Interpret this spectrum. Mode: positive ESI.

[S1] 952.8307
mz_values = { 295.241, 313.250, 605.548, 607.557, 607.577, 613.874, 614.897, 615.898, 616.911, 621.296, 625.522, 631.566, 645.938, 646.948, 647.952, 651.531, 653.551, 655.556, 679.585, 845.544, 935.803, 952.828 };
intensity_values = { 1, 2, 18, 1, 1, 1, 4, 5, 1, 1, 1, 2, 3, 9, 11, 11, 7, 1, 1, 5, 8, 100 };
ann = ["C22H31+", "", "C39H73O4+", "", "C43H75O+", "", "", "", "", "", "C41H69O4+", "C41H75O4+", "", "", "", "C43H71O4+", "C43H73O4+", "", "C42H79O6+", "", "C61H107O6+ loss of NH3", "C61H110NO6+ precursor"]
Annotation?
triacylglycerol; TG 58:6; C61H106O6; [M+NH4]+. Retention time: 638 s.

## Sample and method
Source: Rattus norvegicus
Run details: material: isolated skeletal muscle mitochondria (gastrocnemius); treatment: 10 minutes exercise; strain: high capacity runner (HCR); method: positive mode
Dataset: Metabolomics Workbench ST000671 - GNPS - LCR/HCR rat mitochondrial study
